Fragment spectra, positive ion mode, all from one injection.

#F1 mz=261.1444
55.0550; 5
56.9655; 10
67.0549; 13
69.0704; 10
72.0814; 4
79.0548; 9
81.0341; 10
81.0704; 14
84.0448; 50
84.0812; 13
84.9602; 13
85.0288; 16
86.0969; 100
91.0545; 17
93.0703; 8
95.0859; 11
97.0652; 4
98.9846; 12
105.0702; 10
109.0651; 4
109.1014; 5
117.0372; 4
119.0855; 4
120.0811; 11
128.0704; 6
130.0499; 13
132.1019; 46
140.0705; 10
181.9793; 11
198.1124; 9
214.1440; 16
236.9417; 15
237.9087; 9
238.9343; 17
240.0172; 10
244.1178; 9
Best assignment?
Ion C11H21N2O5+, likely [M+H]+ of C11H20N2O5; structure open. Class: Carboxylic acids and derivatives. Eluted at 1.1 min.
Structure candidates for C11H20N2O5 [M+H]+, most likely first: 0.31 gamma-Glutamylleucine, CC(C)CC(NC(=O)CCC(N)C(=O)O)C(=O)O | 0.18 gamma-Glu-Ile, CCC(C)C(NC(=O)CCC(N)C(=O)O)C(=O)O | 0.05 2-[[(4S)-4-amino-4-carboxybutanoyl]amino]hexanoic acid, CCCCC(NC(=O)CCC(N)C(=O)O)C(=O)O | 0.46 none of these
Peak formulas, by exact mass: m/z 55.0550 C4H7+ | m/z 67.0549 C5H7+ | m/z 69.0704 C5H9+ | m/z 79.0548 C6H7+ | m/z 81.0341 C5H5O+ | m/z 81.0704 C6H9+ | m/z 84.0448 C4H6NO+ | m/z 84.0812 C5H10N+ | m/z 85.0288 C4H5O2+ | m/z 86.0969 C5H12N+ | m/z 91.0545 C7H7+ | m/z 93.0703 C7H9+ | m/z 95.0859 C7H11+ | m/z 97.0652 C6H9O+ | m/z 105.0702 C8H9+ | m/z 109.0651 C7H9O+ | m/z 109.1014 C8H13+ | m/z 119.0855 C9H11+ | m/z 120.0811 C8H10N+ | m/z 128.0704 C6H10NO2+ | m/z 130.0499 C5H8NO3+ | m/z 132.1019 C6H14NO2+ | m/z 140.0705 C7H10NO2+ | m/z 198.1124 C10H16NO3+ (loss of CH5NO2) | m/z 244.1178 C11H18NO5+ (loss of NH3)

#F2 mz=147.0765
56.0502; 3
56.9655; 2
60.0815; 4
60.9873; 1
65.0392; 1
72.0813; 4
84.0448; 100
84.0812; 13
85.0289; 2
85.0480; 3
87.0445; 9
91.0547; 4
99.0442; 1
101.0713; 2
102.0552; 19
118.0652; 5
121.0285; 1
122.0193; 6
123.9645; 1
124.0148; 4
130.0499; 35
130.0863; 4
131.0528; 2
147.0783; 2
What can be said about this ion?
Putatively Glutamine (C5H10N2O3, [M+H]+): N=C(O)CCC(N)C(=O)O. Belongs to Organic acids and derivatives > Carboxylic acids and derivatives. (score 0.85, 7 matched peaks). Eluted at 1.2 min.
Peak formulas, by exact mass: m/z 56.0502 C3H6N+ (loss of C2H5NO3) | m/z 84.0448 C4H6NO+ (loss of CH5NO2) | m/z 85.0289 C4H5O2+ (loss of CH6N2O) | m/z 101.0713 C4H9N2O+ (loss of CH2O2) | m/z 102.0552 C4H8NO2+ (loss of CH3NO) | m/z 130.0499 C5H8NO3+ (loss of NH3) | m/z 147.0783 C5H11N2O3+ precursor

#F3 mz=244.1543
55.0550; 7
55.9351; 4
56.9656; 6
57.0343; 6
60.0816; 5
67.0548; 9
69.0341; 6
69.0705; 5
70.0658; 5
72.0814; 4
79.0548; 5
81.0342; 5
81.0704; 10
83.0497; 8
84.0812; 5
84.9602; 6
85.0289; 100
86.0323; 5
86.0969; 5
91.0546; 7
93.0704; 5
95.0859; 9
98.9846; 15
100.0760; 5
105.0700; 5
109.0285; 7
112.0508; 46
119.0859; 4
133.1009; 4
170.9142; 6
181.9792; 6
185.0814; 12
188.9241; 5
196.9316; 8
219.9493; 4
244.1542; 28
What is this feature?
CAR 5:1, C12H21NO4, [M+H]+; acylcarnitine by its class-specific fragments. Eluted at 1.0 min.
Peak formulas, by exact mass: m/z 55.0550 C4H7+ | m/z 57.0343 C3H5O+ | m/z 60.0816 C3H10N+ | m/z 67.0548 C5H7+ | m/z 69.0341 C4H5O+ | m/z 69.0705 C5H9+ | m/z 70.0658 C4H8N+ | m/z 72.0814 C4H10N+ | m/z 79.0548 C6H7+ | m/z 81.0342 C5H5O+ | m/z 81.0704 C6H9+ | m/z 83.0497 C5H7O+ | m/z 84.0812 C5H10N+ | m/z 85.0289 C4H5O2+ | m/z 86.0969 C5H12N+ | m/z 91.0546 C7H7+ | m/z 93.0704 C7H9+ | m/z 95.0859 C7H11+ | m/z 100.0760 C5H10NO+ | m/z 105.0700 C8H9+ | m/z 109.0285 C6H5O2+ | m/z 119.0859 C9H11+ | m/z 133.1009 C10H13+ | m/z 185.0814 C9H13O4+ (loss of C3H9N) | m/z 244.1542 C12H22NO4+ precursor

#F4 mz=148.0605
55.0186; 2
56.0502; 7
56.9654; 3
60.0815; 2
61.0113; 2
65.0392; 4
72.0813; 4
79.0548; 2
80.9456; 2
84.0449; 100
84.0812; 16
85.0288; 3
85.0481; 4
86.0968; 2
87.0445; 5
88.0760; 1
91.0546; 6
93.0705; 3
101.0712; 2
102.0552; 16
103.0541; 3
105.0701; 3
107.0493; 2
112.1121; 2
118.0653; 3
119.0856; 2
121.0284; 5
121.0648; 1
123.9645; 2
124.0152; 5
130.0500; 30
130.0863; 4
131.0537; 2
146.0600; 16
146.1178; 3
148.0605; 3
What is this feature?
Tentative: glutamic acid (C5H9NO4, [M+H]+), C(=O)(O)CCC(N)C(=O)O, or a close isomer. Compound class: Carboxylic acids and derivatives. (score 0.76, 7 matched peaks). Eluted at 1.0 min.
Peak formulas, by exact mass: m/z 56.0502 C3H6N+ (loss of C2H4O4) | m/z 84.0449 C4H6NO+ (loss of CH2O2 + H2O) | m/z 85.0288 C4H5O2+ (loss of CH5NO2) | m/z 102.0552 C4H8NO2+ (loss of CH2O2) | m/z 130.0500 C5H8NO3+ (loss of H2O) | m/z 148.0605 C5H10NO4+ precursor

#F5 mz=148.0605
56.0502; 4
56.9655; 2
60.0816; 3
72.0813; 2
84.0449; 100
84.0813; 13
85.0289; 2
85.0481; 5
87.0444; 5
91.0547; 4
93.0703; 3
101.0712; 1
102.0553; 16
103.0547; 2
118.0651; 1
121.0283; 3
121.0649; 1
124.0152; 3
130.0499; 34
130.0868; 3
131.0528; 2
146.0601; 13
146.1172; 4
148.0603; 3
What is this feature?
Best structure, with high confidence: glutamic acid, NC(CCC(=O)O)C(=O)O (C5H9NO4, [M+H]+). Class: Carboxylic acids and derivatives. Eluted at 1.1 min.
Structure candidates for C5H9NO4 [M+H]+, most likely first: 0.91 glutamic acid, NC(CCC(=O)O)C(=O)O | 0.09 none of these
Peak formulas, by exact mass: m/z 56.0502 C3H6N+ (loss of C2H4O4) | m/z 84.0449 C4H6NO+ (loss of CH2O2 + H2O) | m/z 87.0444 C4H7O2+ (loss of CH3NO2) | m/z 102.0553 C4H8NO2+ (loss of CH2O2) | m/z 130.0499 C5H8NO3+ (loss of H2O) | m/z 148.0603 C5H10NO4+ precursor

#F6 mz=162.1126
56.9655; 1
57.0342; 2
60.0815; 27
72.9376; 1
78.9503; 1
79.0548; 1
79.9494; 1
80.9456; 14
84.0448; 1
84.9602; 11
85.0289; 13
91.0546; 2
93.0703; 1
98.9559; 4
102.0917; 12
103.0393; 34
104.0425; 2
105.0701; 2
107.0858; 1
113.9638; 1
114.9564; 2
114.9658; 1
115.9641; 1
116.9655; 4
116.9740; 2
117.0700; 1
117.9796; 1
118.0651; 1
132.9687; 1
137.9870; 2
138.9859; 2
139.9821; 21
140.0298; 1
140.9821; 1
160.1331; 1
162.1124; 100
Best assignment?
Composition C7H16NO3+; not identified further. Eluted at 1.1 min.
Peak formulas, by exact mass: m/z 57.0342 C3H5O+ | m/z 60.0815 C3H10N+ | m/z 79.0548 C6H7+ (loss of CH9NO3) | m/z 85.0289 C4H5O2+ (loss of C3H11NO) | m/z 91.0546 C7H7+ (loss of H9NO3) | m/z 102.0917 C5H12NO+ (loss of C2H4O2) | m/z 103.0393 C4H7O3+ (loss of C3H9N) | m/z 162.1124 C7H16NO3+ precursor

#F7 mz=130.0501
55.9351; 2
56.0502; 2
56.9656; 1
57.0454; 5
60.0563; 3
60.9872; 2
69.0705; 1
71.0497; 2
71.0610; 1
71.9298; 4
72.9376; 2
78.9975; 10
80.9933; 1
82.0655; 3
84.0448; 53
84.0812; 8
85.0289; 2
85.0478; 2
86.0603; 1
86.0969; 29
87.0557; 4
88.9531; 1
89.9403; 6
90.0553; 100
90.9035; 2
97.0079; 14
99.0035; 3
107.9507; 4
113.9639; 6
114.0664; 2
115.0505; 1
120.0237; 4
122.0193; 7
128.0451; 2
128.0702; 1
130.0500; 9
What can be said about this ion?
Composition C5H8NO3+; not identified further. Eluted at 1.1 min.
Structure candidates for C5H7NO3 [M+H]+, most likely first: 0.13 Pyroglutamic acid, O=C1CCC(C(=O)O)N1 | 0.87 none of these
Peak formulas, by exact mass: m/z 84.0448 C4H6NO+ (loss of CH2O2) | m/z 130.0500 C5H8NO3+ precursor

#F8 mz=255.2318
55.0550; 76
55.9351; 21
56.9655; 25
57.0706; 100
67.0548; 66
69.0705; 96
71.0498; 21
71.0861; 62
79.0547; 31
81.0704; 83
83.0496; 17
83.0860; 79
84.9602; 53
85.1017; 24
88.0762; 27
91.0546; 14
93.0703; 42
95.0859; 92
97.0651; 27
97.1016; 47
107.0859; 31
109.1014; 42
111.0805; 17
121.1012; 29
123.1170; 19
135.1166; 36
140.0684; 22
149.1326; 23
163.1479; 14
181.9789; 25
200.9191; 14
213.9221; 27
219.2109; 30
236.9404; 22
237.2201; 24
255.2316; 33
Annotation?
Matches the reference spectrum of FA 16:1: C16H30O2, ion [M+H]+. The chain is known only by its carbons and double bonds. Class: fatty acid. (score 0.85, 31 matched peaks). Eluted at 1.0 min.
Peak formulas, by exact mass: m/z 55.0550 C4H7+ | m/z 57.0706 C4H9+ | m/z 67.0548 C5H7+ | m/z 69.0705 C5H9+ | m/z 71.0498 C4H7O+ | m/z 71.0861 C5H11+ | m/z 79.0547 C6H7+ | m/z 81.0704 C6H9+ | m/z 83.0496 C5H7O+ | m/z 83.0860 C6H11+ | m/z 85.1017 C6H13+ | m/z 91.0546 C7H7+ | m/z 93.0703 C7H9+ | m/z 95.0859 C7H11+ | m/z 97.0651 C6H9O+ | m/z 97.1016 C7H13+ | m/z 107.0859 C8H11+ | m/z 109.1014 C8H13+ | m/z 111.0805 C7H11O+ | m/z 121.1012 C9H13+ | m/z 123.1170 C9H15+ | m/z 135.1166 C10H15+ | m/z 255.2316 C16H31O2+ precursor

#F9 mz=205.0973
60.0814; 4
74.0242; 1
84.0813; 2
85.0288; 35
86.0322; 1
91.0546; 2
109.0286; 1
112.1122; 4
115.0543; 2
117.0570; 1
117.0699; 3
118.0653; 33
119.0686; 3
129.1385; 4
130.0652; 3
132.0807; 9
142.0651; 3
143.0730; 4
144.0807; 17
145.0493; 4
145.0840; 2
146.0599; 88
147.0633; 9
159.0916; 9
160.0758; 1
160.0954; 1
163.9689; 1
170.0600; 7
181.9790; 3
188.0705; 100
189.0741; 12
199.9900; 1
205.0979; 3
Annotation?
Putatively Tryptophan (C11H12N2O2, [M+H]+): NC(Cc1c[nH]c2ccccc12)C(=O)O Regioisomers cannot be ruled out by MS2. (Indoles and derivatives). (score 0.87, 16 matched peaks). Eluted at 0.9 min.
Peak formulas, by exact mass: m/z 74.0242 C2H4NO2+ | m/z 91.0546 C7H7+ | m/z 115.0543 C9H7+ (loss of C2H6N2O2) | m/z 117.0699 C9H9+ (loss of C2H4N2O2) | m/z 118.0653 C8H8N+ from *c1c[nH]c2ccccc12 | m/z 130.0652 C9H8N+ indolylmethyl (quinolinium) | m/z 132.0807 C9H10N+ from *Cc1c[nH]c2ccccc12 | m/z 142.0651 C10H8N+ (loss of CH5NO2) | m/z 144.0807 C10H10N+ (loss of CH3NO2) | m/z 146.0599 C9H8NO+ (loss of C2H5NO) | m/z 159.0916 C10H11N2+ tryptophan immonium | m/z 160.0758 C10H10NO+ (loss of CH3NO) | m/z 170.0600 C11H8NO+ (loss of H2O + NH3) | m/z 188.0705 C11H10NO2+ (loss of NH3) | m/z 205.0979 C11H13N2O2+ precursor

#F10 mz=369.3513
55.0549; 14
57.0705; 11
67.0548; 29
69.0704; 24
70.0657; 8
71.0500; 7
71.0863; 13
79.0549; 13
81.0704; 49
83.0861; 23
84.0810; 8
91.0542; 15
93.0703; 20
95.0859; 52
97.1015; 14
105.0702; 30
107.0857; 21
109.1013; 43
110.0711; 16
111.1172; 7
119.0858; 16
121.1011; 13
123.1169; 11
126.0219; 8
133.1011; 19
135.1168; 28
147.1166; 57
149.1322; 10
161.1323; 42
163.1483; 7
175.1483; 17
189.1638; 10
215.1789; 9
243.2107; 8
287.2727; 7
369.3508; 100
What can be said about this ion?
Precursor ion composition C27H45+; no structure assigned. Eluted at 0.9 min.
Peak formulas, by exact mass: m/z 55.0549 C4H7+ | m/z 57.0705 C4H9+ | m/z 67.0548 C5H7+ | m/z 69.0704 C5H9+ | m/z 71.0863 C5H11+ | m/z 79.0549 C6H7+ | m/z 81.0704 C6H9+ | m/z 83.0861 C6H11+ | m/z 91.0542 C7H7+ | m/z 93.0703 C7H9+ | m/z 95.0859 C7H11+ | m/z 97.1015 C7H13+ | m/z 105.0702 C8H9+ | m/z 107.0857 C8H11+ | m/z 109.1013 C8H13+ | m/z 111.1172 C8H15+ | m/z 119.0858 C9H11+ | m/z 121.1011 C9H13+ | m/z 123.1169 C9H15+ | m/z 133.1011 C10H13+ | m/z 135.1168 C10H15+ | m/z 147.1166 C11H15+ | m/z 149.1322 C11H17+ | m/z 161.1323 C12H17+ | m/z 163.1483 C12H19+ | m/z 175.1483 C13H19+ | m/z 189.1638 C14H21+ | m/z 243.2107 C18H27+ | m/z 287.2727 C21H35+ (loss of C6H10) | m/z 369.3508 C27H45+ precursor

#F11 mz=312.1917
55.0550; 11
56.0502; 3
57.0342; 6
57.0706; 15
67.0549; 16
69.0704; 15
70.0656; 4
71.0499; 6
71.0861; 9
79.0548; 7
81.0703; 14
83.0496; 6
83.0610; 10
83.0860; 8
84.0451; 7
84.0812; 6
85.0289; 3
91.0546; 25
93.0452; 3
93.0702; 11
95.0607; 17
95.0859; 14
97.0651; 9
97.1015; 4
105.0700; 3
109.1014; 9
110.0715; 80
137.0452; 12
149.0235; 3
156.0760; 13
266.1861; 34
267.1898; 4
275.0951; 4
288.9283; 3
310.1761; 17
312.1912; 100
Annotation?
Ion C15H26N3O4+, likely [M+H]+ of C15H25N3O4; structure open. Eluted at 1.1 min.
Structure candidates for C15H25N3O4 [M+H]+, most likely first: 0.07 O=C(CCCCCCCCO)NC(Cc1cnc[nH]1)C(=O)O (in silico) | 0.06 CCCCCCCC(O)C(=O)NC(Cc1cnc[nH]1)C(=O)O (in silico) | 0.87 none of these
Peak formulas, by exact mass: m/z 55.0550 C4H7+ | m/z 57.0342 C3H5O+ | m/z 57.0706 C4H9+ | m/z 67.0549 C5H7+ | m/z 69.0704 C5H9+ | m/z 70.0656 C4H8N+ | m/z 71.0499 C4H7O+ | m/z 71.0861 C5H11+ | m/z 79.0548 C6H7+ | m/z 81.0703 C6H9+ | m/z 83.0496 C5H7O+ | m/z 83.0610 C4H7N2+ | m/z 83.0860 C6H11+ | m/z 84.0451 C4H6NO+ | m/z 84.0812 C5H10N+ | m/z 85.0289 C4H5O2+ | m/z 91.0546 C7H7+ | m/z 93.0452 C5H5N2+ | m/z 93.0702 C7H9+ | m/z 95.0607 C5H7N2+ | m/z 95.0859 C7H11+ | m/z 97.0651 C6H9O+ | m/z 97.1015 C7H13+ | m/z 109.1014 C8H13+ | m/z 110.0715 C5H8N3+ | m/z 266.1861 C14H24N3O2+ (loss of CH2O2) | m/z 312.1912 C15H26N3O4+ precursor

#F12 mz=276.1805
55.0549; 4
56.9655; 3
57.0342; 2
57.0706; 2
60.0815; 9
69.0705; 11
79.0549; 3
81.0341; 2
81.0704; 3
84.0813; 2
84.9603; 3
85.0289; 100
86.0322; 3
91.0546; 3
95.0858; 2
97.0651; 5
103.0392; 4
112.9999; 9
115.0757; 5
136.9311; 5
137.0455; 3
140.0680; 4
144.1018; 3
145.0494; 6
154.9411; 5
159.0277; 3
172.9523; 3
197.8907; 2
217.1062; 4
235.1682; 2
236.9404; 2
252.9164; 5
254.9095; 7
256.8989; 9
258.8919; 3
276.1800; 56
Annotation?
Fragments are those of a acylcarnitine. Mass fits CAR 6:0;O, C13H25NO5, as [M+H]+. Eluted at 1.0 min.
Peak formulas, by exact mass: m/z 60.0815 C3H10N+ | m/z 69.0705 C5H9+ | m/z 85.0289 C4H5O2+ | m/z 97.0651 C6H9O+ | m/z 103.0392 C4H7O3+ | m/z 115.0757 C6H11O2+ | m/z 145.0494 C6H9O4+ | m/z 276.1800 C13H26NO5+ precursor

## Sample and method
Sample origin: Mus musculus
MS platform: Q Exactive
This injection: treatment: vehicle; latitude and longitude as deposited: 35.19 N, 97.44 W; method: C8 column, positive mode, Q Exactive; material: heart slices; extract: methanol-water (1:1)
Title: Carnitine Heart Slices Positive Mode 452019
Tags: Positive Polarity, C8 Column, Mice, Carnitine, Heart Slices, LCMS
